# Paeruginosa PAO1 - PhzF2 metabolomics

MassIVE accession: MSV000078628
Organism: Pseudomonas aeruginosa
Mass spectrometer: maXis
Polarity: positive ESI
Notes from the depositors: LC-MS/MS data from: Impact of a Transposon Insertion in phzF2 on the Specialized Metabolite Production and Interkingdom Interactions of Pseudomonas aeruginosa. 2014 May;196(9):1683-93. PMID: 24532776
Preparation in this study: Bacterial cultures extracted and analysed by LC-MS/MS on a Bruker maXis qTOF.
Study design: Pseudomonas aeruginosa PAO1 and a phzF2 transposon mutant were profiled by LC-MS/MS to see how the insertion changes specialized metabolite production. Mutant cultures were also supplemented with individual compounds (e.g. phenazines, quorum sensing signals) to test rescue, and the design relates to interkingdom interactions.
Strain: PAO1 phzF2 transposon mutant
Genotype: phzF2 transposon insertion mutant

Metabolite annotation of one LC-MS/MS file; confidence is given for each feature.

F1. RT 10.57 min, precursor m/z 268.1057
97.9953|0.08
101.0590|0.09 [C5H9O2+]
113.1182|0.09
136.0620|1.00 [C5H6N5+]
137.0684|0.06
144.0746|0.08
150.0056|0.10
Result: Likely formula C10H13N5O4 ([M+H]+, ion C10H14N5O4+). Likely class: Purine nucleosides. (p = 0.95).
Structure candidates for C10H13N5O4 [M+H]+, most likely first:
Adenosine, Nc1ncnc2c1ncn2C1OC(CO)C(O)C1O (46%)
2-(hydroxymethyl)-5-(2-imino-1H-purin-9-yl)oxolane-3,4-diol, N=c1nc2c(c[nH]1)ncn2C1OC(CO)C(O)C1O (3%)
none of these (51%)

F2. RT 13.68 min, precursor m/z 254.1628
98.0602|0.31 [C5H8NO+]
119.0471|0.07
120.0818|0.11 [C8H10N+]
122.0964|0.08 [C8H12N+]
125.0714|0.43 [C6H9N2O+]
154.0741|0.07
167.1185|0.59 [C9H15N2O+]
168.1234|0.10
195.1134|1.00 [C10H15N2O2+]
196.1158|0.16
Result: Likely formula C11H19N5O2 ([M+H]+, ion C11H20N5O2+). Likely class: Carboxylic acids and derivatives. (p = 0.94).
Structure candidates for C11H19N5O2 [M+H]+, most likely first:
Verpacamide A, NC(N)=NCCCC1NC(=O)C2CCCN2C1=O (54%)
none of these (46%)

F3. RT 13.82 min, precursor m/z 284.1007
110.0341|0.10 [C4H4N3O+]
135.0303|0.23 [C5H3N4O+]
152.0569|1.00 [C5H6N5O+]
153.0418|0.08
153.0569|0.10
Result: Likely formula C10H13N5O5 ([M+H]+, ion C10H14N5O5+). Likely class: Purine nucleosides. (p = 0.96).
Structure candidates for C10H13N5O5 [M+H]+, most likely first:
Guanosine, Nc1nc2c(ncn2C2OC(CO)C(O)C2O)c(=O)[nH]1 (25%)
none of these (75%)

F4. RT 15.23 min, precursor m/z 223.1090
103.0554|0.15
104.0612|0.13 [C8H8+•]
105.0703|0.09 [C8H9+]
117.0572|0.09
118.0473|0.06
120.0813|1.00 [C8H10N+]
121.0857|0.08
130.0640|0.19
131.0482|0.15 [C9H7O+]
132.0804|0.35 [C9H10N+]
Result: Likely formula C11H14N2O3 ([M+H]+, ion C11H15N2O3+). Likely class: Carboxylic acids and derivatives. (p = 0.99).
Structure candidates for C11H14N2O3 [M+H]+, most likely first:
Glycyl-phenylalanine, NCC(=O)NC(Cc1ccccc1)C(=O)O (38%)
2-(methylcarbamoylamino)-3-phenylpropanoic acid, CNC(=O)NC(Cc1ccccc1)C(=O)O (5%)
none of these (57%)

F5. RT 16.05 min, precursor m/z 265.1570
102.9526|0.07
103.0583|0.09
105.0717|0.07
116.0702|0.11 [C5H10NO2+]
120.0816|1.00 [C8H10N+]
121.0846|0.13
170.0607|0.07 [C11H8NO+]
218.0838|0.07
237.1183|0.10
263.1124|0.07
Result: Likely formula C14H20N2O3 ([M+H]+, ion C14H21N2O3+). Likely class: Carboxylic acids and derivatives. (p = 0.96)

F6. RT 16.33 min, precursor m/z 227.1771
91.8616|0.09
100.0202|0.08
100.1123|1.00 [C6H14N+]
101.1155|0.23
113.1108|0.13
141.1025|0.16 [C7H13N2O+]
164.0677|0.11
183.0896|0.10
199.1758|0.11
216.9863|0.08
Result: Composition C12H23N2O2+; not identified further. (p = 0.93)

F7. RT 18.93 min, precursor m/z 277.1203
103.0541|0.16 [C8H7+]
108.0480|0.06
120.0810|1.00 [C8H10N+]
121.0847|0.16
129.0692|0.06 [C10H9+]
131.0491|0.12 [C9H7O+]
156.0819|0.06
173.0900|0.07
176.0666|0.06
188.9695|0.06
Result: Likely formula C14H16N2O4 ([M+H]+, ion C14H17N2O4+). Likely class: Carboxylic acids and derivatives. (p = 0.92).
Structure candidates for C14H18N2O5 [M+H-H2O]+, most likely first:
Glutamylphenylalanine, NC(CCC(=O)NC(Cc1ccccc1)C(=O)O)C(=O)O (13%)
none of these (87%)

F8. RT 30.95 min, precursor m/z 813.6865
125.0041|0.07
166.0885|0.07
184.0739|1.00 [C5H15NO4P+]
185.0765|0.12
186.0822|0.06
200.9519|0.12
226.9482|0.06
268.9435|0.06
475.1238|0.10
627.5184|0.06
Result: sphingomyelin; SM 42:2;O2; C47H93N2O6P; [M+H]+.

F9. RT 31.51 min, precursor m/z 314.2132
158.0588|0.23
159.0684|1.00 [C10H9NO+•]
160.0756|0.18 [C10H10NO+]
162.0552|0.16 [C9H8NO2+]
172.0750|0.40 [C11H10NO+]
175.0637|0.22 [C10H9NO2+•]
184.0771|0.25
198.0925|0.16
212.1077|0.14 [C14H14NO+]
314.2101|0.32 [precursor]
Result: Likely formula C20H27NO2 ([M+H]+, ion C20H28NO2+). Likely class: Quinolines and derivatives. (p = 0.91).
Structure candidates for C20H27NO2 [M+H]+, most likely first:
2-((Z)-undec-4'-enyl)-4-hydroxyquinoline N-oxide, CCCCCCC=CCCCc1cc(O)c2ccccc2[n+]1[O-] (30%)
none of these (70%)

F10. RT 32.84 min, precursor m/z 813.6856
158.9629|0.11
184.0747|1.00
185.0751|0.13
226.9459|0.05
293.2003|0.06
346.1545|0.06
529.3998|0.06 [C30H58O5P+]
633.5172|0.05
Result: [M+H]+ of SM 42:2;O2, C47H93N2O6P (rule-based lipid annotation).

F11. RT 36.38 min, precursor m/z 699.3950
226.9521|0.21
315.1064|0.14
362.9301|0.08
407.2760|0.30 [C22H40NaO5+]
408.2828|0.13
503.2462|0.14 [C22H40NaO11+]
504.2564|0.05
553.3358|0.12 [C28H50NaO9+]
554.3418|0.05
699.3929|1.00 [precursor]
Result: Likely formula C34H60O13 ([M+Na]+, ion C34H60NaO13+). Likely class: Fatty Acyls. (p = 0.91).
Structure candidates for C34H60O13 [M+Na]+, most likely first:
CCCCCCCC=CC(CC(=O)O)OC(=O)CC(CCCCCCC)OC1OC(C)C(O)C(O)C1OC1OC(C)C(O)C(O)C1O (in silico) (19%)
none of these (81%)
